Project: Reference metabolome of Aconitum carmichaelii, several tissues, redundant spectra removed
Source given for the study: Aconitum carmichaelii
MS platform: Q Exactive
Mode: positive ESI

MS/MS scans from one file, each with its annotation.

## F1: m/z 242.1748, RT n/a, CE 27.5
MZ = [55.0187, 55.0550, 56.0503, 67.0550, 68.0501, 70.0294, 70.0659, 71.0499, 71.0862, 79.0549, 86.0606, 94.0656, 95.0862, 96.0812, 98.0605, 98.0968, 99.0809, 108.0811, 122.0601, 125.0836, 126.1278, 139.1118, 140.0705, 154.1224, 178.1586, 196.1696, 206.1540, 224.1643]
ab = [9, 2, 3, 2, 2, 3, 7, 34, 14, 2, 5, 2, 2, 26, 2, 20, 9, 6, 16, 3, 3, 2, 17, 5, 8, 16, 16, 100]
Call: Likely formula C13H23NO3 ([M+H]+, ion C13H24NO3+). Estimated probability 0.96.
Peak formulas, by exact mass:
  55.0187 = C3H3O+ (loss of C10H21NO2)
  70.0659 = C4H8N+ (loss of C9H16O3)
  71.0499 = C4H7O+ (loss of C9H17NO2)
  71.0862 = C5H11+ (loss of C8H13NO3)
  86.0606 = C4H8NO+ (loss of C9H16O2)
  96.0812 = C6H10N+ (loss of C7H14O3)
  98.0968 = C6H12N+ (loss of C7H12O3)
  99.0809 = C6H11O+ (loss of C7H13NO2)
  108.0811 = C7H10N+ (loss of C6H14O3)
  122.0601 = C7H8NO+ (loss of C6H16O2)
  140.0705 = C7H10NO2+ (loss of C6H14O)
  154.1224 = C9H16NO+ (loss of C4H8O2)
  178.1586 = C12H20N+ (loss of CH2O2 + H2O)
  196.1696 = C12H22NO+ (loss of CH2O2)
  206.1540 = C13H20NO+ (loss of 2 H2O)
  224.1643 = C13H22NO2+ (loss of H2O)

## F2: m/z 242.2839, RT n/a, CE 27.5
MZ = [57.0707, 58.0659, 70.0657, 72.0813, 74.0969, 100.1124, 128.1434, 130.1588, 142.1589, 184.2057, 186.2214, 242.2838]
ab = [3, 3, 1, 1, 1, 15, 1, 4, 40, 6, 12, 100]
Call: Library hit: Tetrabutylammonium; C16H36N; [M]+; CCCC[N+](CCCC)(CCCC)CCCC.
Peak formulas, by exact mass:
  74.0969 = C4H12N+ (loss of C12H24)
  100.1124 = C6H14N+ (loss of C10H22)
  128.1434 = C8H18N+ (loss of C8H18)
  130.1588 = C8H20N+ (loss of C8H16)
  142.1589 = C9H20N+ (loss of C7H16)
  184.2057 = C12H26N+ (loss of C4H10)
  186.2214 = C12H28N+ (loss of C4H8)
  242.2838 = C16H36N+ (precursor)

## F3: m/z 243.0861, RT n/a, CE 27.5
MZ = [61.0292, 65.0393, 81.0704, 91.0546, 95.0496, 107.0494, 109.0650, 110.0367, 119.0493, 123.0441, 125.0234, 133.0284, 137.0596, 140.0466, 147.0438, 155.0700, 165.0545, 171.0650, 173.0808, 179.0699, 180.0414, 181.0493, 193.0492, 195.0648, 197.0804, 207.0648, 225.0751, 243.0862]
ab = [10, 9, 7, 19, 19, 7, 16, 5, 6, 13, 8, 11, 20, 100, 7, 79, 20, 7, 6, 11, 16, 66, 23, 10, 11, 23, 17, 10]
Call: Likely formula C11H14O6 ([M+H]+, ion C11H15O6+). Estimated probability 0.98.
Candidates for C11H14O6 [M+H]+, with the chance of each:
  2,3-dihydroxy-1-(4-hydroxy-3,5-dimethoxyphenyl)propan-1-one, COc1cc(C(=O)C(O)CO)cc(OC)c1O 48%
  methyl 2-hydroxy-2-(4-hydroxy-3,5-dimethoxyphenyl)acetate, COC(=O)C(O)c1cc(OC)c(O)c(OC)c1 4%
  something else 48%
Peak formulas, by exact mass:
  61.0292 = C2H5O2+ (loss of C9H10O4)
  65.0393 = C5H5+ (loss of C6H10O6)
  81.0704 = C6H9+ (loss of C5H6O6)
  91.0546 = C7H7+ (loss of C4H8O6)
  95.0496 = C6H7O+ (loss of C5H8O5)
  107.0494 = C7H7O+ (loss of C4H8O5)
  109.0650 = C7H9O+ (loss of C4H6O5)
  119.0493 = C8H7O+ (loss of C3H8O5)
  123.0441 = C7H7O2+ (loss of C4H8O4)
  125.0234 = C6H5O3+ (loss of C5H10O3)
  133.0284 = C8H5O2+ (loss of C3H10O4)
  137.0596 = C8H9O2+ (loss of C3H6O4)
  140.0466 = C7H8O3+•
  147.0438 = C9H7O2+ (loss of C2H8O4)
  155.0700 = C8H11O3+ (loss of C3H4O3)
  165.0545 = C9H9O3+ (loss of C2H6O3)
  171.0650 = C8H11O4+ (loss of C3H4O2)
  173.0808 = C8H13O4+ (loss of C3H2O2)
  179.0699 = C10H11O3+ (loss of CH2O2 + H2O)
  180.0414 = C9H8O4+•
  181.0493 = C9H9O4+ (loss of C2H6O2)
  193.0492 = C10H9O4+ (loss of CH6O2)
  195.0648 = C10H11O4+ (loss of CH4O2)
  197.0804 = C10H13O4+ (loss of CH2O2)
  207.0648 = C11H11O4+ (loss of 2 H2O)
  225.0751 = C11H13O5+ (loss of H2O)
  243.0862 = C11H15O6+ (precursor)

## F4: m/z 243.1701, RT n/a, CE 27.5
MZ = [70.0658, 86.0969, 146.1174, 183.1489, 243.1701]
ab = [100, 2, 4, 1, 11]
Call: Likely formula C12H22N2O3 ([M+H]+, ion C12H23N2O3+). Estimated probability 0.97.
Peak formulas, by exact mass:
  70.0658 = C4H8N+ (loss of C8H15NO3)
  243.1701 = C12H23N2O3+ (precursor)

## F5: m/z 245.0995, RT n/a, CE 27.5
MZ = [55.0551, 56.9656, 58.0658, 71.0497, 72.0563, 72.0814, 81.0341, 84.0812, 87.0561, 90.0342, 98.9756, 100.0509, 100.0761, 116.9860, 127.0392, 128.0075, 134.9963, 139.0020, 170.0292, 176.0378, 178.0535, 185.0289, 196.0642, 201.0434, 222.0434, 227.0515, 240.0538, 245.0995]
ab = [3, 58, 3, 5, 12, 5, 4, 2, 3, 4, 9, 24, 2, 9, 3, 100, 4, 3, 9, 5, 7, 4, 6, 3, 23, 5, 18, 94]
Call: Unknown.

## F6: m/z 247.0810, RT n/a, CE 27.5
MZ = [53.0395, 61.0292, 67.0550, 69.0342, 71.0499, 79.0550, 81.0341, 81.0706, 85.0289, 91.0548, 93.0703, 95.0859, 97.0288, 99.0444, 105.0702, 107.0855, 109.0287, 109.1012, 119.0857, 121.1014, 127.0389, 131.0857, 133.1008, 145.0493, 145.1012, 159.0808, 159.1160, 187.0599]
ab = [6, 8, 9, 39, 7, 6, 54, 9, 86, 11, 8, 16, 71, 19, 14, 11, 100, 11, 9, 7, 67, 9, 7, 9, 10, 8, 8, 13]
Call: The ion is C10H15O7+. Estimated probability 1.00.
Candidates, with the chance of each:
  CC(=O)OC1C2COC(O2)C(OC(C)=O)C1O as [M+H]+ 9%
  cellulose acetate, CC(=O)OCC1OC(O)C(OC(C)=O)C(O)C1O as [M+H-H2O]+ 5%
  CC(=O)OC1C2OCC(O2)C(O)C1OC(C)=O as [M+H]+ 4%
  CC(=O)OCC1OC(O)(COC(C)=O)C(O)C1O as [M+H-H2O]+ 4%
  something else 78%
Peak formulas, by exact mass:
  53.0395 = C4H5+ (loss of C6H10O7)
  61.0292 = C2H5O2+ (loss of C8H10O5)
  67.0550 = C5H7+ (loss of C5H8O7)
  69.0342 = C4H5O+ (loss of C6H10O6)
  71.0499 = C4H7O+ (loss of C6H8O6)
  79.0550 = C6H7+ (loss of C4H8O7)
  81.0341 = C5H5O+ (loss of C5H10O6)
  81.0706 = C6H9+ (loss of C4H6O7)
  85.0289 = C4H5O2+ (loss of C6H10O5)
  91.0548 = C7H7+ (loss of C3H8O7)
  93.0703 = C7H9+ (loss of C3H6O7)
  95.0859 = C7H11+ (loss of C3H4O7)
  97.0288 = C5H5O2+ (loss of C5H10O5)
  99.0444 = C5H7O2+ (loss of C5H8O5)
  105.0702 = C8H9+ (loss of C2H6O7)
  107.0855 = C8H11+ (loss of C2H4O7)
  109.0287 = C6H5O2+ (loss of C4H10O5)
  127.0389 = C6H7O3+ (loss of C4H8O4)
  145.0493 = C6H9O4+ (loss of C4H6O3)
  187.0599 = C8H11O5+ (loss of C2H4O2)

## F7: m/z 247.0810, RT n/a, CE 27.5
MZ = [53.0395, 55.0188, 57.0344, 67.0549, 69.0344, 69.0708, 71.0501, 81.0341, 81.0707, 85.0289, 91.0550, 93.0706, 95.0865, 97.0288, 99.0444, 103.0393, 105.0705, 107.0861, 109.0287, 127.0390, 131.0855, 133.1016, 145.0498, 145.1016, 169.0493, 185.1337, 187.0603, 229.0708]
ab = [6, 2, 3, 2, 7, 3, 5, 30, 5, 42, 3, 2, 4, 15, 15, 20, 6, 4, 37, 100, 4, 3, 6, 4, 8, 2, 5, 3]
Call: The ion is C10H15O7+. Estimated probability 1.00.
Candidates, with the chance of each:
  CC(=O)OC1C2COC(O2)C(OC(C)=O)C1O as [M+H]+ 9%
  cellulose acetate, CC(=O)OCC1OC(O)C(OC(C)=O)C(O)C1O as [M+H-H2O]+ 5%
  CC(=O)OC1C2OCC(O2)C(O)C1OC(C)=O as [M+H]+ 4%
  CC(=O)OCC1OC(O)(COC(C)=O)C(O)C1O as [M+H-H2O]+ 4%
  something else 78%
Peak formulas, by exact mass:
  53.0395 = C4H5+ (loss of C6H10O7)
  69.0344 = C4H5O+ (loss of C6H10O6)
  71.0501 = C4H7O+ (loss of C6H8O6)
  81.0341 = C5H5O+ (loss of C5H10O6)
  81.0707 = C6H9+ (loss of C4H6O7)
  85.0289 = C4H5O2+ (loss of C6H10O5)
  97.0288 = C5H5O2+ (loss of C5H10O5)
  99.0444 = C5H7O2+ (loss of C5H8O5)
  103.0393 = C4H7O3+ (loss of C6H8O4)
  105.0705 = C8H9+ (loss of C2H6O7)
  107.0861 = C8H11+ (loss of C2H4O7)
  109.0287 = C6H5O2+ (loss of C4H10O5)
  127.0390 = C6H7O3+ (loss of C4H8O4)
  145.0498 = C6H9O4+ (loss of C4H6O3)
  169.0493 = C8H9O4+ (loss of C2H6O3)
  187.0603 = C8H11O5+ (loss of C2H4O2)

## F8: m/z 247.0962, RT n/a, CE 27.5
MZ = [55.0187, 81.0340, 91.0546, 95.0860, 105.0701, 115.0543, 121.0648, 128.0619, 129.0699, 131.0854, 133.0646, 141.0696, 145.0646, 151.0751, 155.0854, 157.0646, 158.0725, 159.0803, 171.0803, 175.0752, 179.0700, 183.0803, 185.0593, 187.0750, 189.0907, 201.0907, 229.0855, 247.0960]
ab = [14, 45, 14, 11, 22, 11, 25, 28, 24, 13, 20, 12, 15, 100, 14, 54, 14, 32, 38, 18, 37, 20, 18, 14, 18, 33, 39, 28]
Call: The ion is C14H15O4+. Estimated probability 1.00.
Peak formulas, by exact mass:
  55.0187 = C3H3O+ (loss of C11H12O3)
  81.0340 = C5H5O+ (loss of C9H10O3)
  91.0546 = C7H7+ (loss of C7H8O4)
  95.0860 = C7H11+ (loss of C7H4O4)
  105.0701 = C8H9+ (loss of C6H6O4)
  115.0543 = C9H7+ (loss of C5H8O4)
  121.0648 = C8H9O+ (loss of C6H6O3)
  128.0619 = C10H8+•
  129.0699 = C10H9+ (loss of C4H6O4)
  131.0854 = C10H11+ (loss of C4H4O4)
  133.0646 = C9H9O+ (loss of C5H6O3)
  141.0696 = C11H9+ (loss of C3H6O4)
  145.0646 = C10H9O+ (loss of C4H6O3)
  151.0751 = C9H11O2+ (loss of C5H4O2)
  155.0854 = C12H11+ (loss of C2H4O4)
  157.0646 = C11H9O+ (loss of C3H6O3)
  158.0725 = C11H10O+•
  159.0803 = C11H11O+ (loss of C3H4O3)
  171.0803 = C12H11O+ (loss of C2H4O3)
  175.0752 = C11H11O2+ (loss of C3H4O2)
  179.0700 = C10H11O3+ (loss of C4H4O)
  183.0803 = C13H11O+ (loss of CH2O2 + H2O)
  185.0593 = C12H9O2+ (loss of C2H6O2)
  187.0750 = C12H11O2+ (loss of C2H4O2)
  189.0907 = C12H13O2+ (loss of C2H2O2)
  201.0907 = C13H13O2+ (loss of CH2O2)
  229.0855 = C14H13O3+ (loss of H2O)
  247.0960 = C14H15O4+ (precursor)

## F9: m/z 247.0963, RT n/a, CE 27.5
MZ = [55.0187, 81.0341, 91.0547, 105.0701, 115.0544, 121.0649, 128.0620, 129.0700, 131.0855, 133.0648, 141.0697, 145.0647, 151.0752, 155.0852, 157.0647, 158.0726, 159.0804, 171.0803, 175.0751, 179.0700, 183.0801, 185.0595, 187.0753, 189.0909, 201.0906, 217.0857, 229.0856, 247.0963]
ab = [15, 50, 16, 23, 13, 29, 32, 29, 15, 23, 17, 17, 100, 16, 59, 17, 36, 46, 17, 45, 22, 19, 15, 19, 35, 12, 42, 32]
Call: The ion is C14H15O4+. Estimated probability 1.00.
Peak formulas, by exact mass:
  55.0187 = C3H3O+ (loss of C11H12O3)
  81.0341 = C5H5O+ (loss of C9H10O3)
  91.0547 = C7H7+ (loss of C7H8O4)
  105.0701 = C8H9+ (loss of C6H6O4)
  115.0544 = C9H7+ (loss of C5H8O4)
  121.0649 = C8H9O+ (loss of C6H6O3)
  128.0620 = C10H8+•
  129.0700 = C10H9+ (loss of C4H6O4)
  131.0855 = C10H11+ (loss of C4H4O4)
  133.0648 = C9H9O+ (loss of C5H6O3)
  141.0697 = C11H9+ (loss of C3H6O4)
  145.0647 = C10H9O+ (loss of C4H6O3)
  151.0752 = C9H11O2+ (loss of C5H4O2)
  155.0852 = C12H11+ (loss of C2H4O4)
  157.0647 = C11H9O+ (loss of C3H6O3)
  158.0726 = C11H10O+•
  159.0804 = C11H11O+ (loss of C3H4O3)
  171.0803 = C12H11O+ (loss of C2H4O3)
  175.0751 = C11H11O2+ (loss of C3H4O2)
  179.0700 = C10H11O3+ (loss of C4H4O)
  183.0801 = C13H11O+ (loss of CH2O2 + H2O)
  185.0595 = C12H9O2+ (loss of C2H6O2)
  187.0753 = C12H11O2+ (loss of C2H4O2)
  189.0909 = C12H13O2+ (loss of C2H2O2)
  201.0906 = C13H13O2+ (loss of CH2O2)
  217.0857 = C13H13O3+ (loss of CH2O)
  229.0856 = C14H13O3+ (loss of H2O)
  247.0963 = C14H15O4+ (precursor)

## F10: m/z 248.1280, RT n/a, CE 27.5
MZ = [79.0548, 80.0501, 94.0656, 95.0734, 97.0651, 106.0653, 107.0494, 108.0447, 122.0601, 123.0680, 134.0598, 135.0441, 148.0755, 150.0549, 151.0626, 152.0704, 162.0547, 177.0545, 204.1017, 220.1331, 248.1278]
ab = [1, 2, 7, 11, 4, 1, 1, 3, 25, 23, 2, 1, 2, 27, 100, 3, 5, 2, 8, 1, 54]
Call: Likely formula C14H17NO3 ([M+H]+, ion C14H18NO3+). Estimated probability 0.86.
Candidates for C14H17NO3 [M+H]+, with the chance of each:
  Cc1ncc2c(c1O)C(C1CCCCC1=O)OC2 28%
  C#CCOc1c(C)ncc2c1COC(C)(C)OC2 5%
  something else 67%
Peak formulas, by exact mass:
  94.0656 = C6H8N+ (loss of C8H10O3)
  97.0651 = C6H9O+ (loss of C8H9NO2)
  122.0601 = C7H8NO+ (loss of C7H10O2)
  123.0680 = C7H9NO+•
  150.0549 = C8H8NO2+ (loss of C6H10O)
  151.0626 = C8H9NO2+•
  162.0547 = C9H8NO2+ (loss of C5H10O)
  204.1017 = C12H14NO2+ (loss of C2H4O)
  248.1278 = C14H18NO3+ (precursor)

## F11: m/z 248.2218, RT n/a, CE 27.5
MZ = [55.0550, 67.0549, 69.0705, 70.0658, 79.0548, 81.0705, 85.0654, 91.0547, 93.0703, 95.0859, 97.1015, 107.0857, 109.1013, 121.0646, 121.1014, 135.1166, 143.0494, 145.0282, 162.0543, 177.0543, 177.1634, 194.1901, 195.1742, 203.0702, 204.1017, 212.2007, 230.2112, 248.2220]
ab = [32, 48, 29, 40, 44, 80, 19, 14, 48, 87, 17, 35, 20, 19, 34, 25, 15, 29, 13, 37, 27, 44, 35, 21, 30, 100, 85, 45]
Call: Tentative composition C13H30NO3+. Estimated probability 0.84.
Peak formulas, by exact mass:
  55.0550 = C4H7+ (loss of C9H23NO3)
  67.0549 = C5H7+ (loss of C8H23NO3)
  69.0705 = C5H9+ (loss of C8H21NO3)
  70.0658 = C4H8N+ (loss of C9H22O3)
  79.0548 = C6H7+ (loss of C7H23NO3)
  81.0705 = C6H9+ (loss of C7H21NO3)
  85.0654 = C5H9O+ (loss of C8H21NO2)
  91.0547 = C7H7+ (loss of C6H23NO3)
  93.0703 = C7H9+ (loss of C6H21NO3)
  95.0859 = C7H11+ (loss of C6H19NO3)
  97.1015 = C7H13+ (loss of C6H17NO3)
  107.0857 = C8H11+ (loss of C5H19NO3)
  109.1013 = C8H13+ (loss of C5H17NO3)
  121.1014 = C9H13+ (loss of C4H17NO3)
  135.1166 = C10H15+ (loss of C3H15NO3)
  177.1634 = C13H21+ (loss of H9NO3)
  194.1901 = C13H24N+ (loss of 3 H2O)
  195.1742 = C13H23O+ (loss of 2 H2O + NH3)
  212.2007 = C13H26NO+ (loss of 2 H2O)
  230.2112 = C13H28NO2+ (loss of H2O)
  248.2220 = C13H30NO3+ (precursor)

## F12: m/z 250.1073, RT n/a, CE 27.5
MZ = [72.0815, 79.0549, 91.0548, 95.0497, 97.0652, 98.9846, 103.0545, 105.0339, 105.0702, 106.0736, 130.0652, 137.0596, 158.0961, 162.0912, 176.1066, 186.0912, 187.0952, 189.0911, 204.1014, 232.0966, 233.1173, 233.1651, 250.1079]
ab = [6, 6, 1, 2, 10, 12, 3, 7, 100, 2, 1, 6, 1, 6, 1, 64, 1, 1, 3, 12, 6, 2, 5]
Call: Likely formula C13H15NO4 ([M+H]+, ion C13H16NO4+). Estimated probability 0.84.
Peak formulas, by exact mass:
  72.0815 = C4H10N+ (loss of C9H6O4)
  79.0549 = C6H7+ (loss of C7H9NO4)
  97.0652 = C6H9O+ (loss of C7H7NO3)
  105.0339 = C7H5O+ (loss of C6H11NO3)
  105.0702 = C8H9+ (loss of C5H7NO4)
  137.0596 = C8H9O2+ (loss of C5H7NO2)
  162.0912 = C10H12NO+ (loss of C3H4O3)
  186.0912 = C12H12NO+ (loss of CH2O2 + H2O)
  232.0966 = C13H14NO3+ (loss of H2O)
  250.1079 = C13H16NO4+ (precursor)
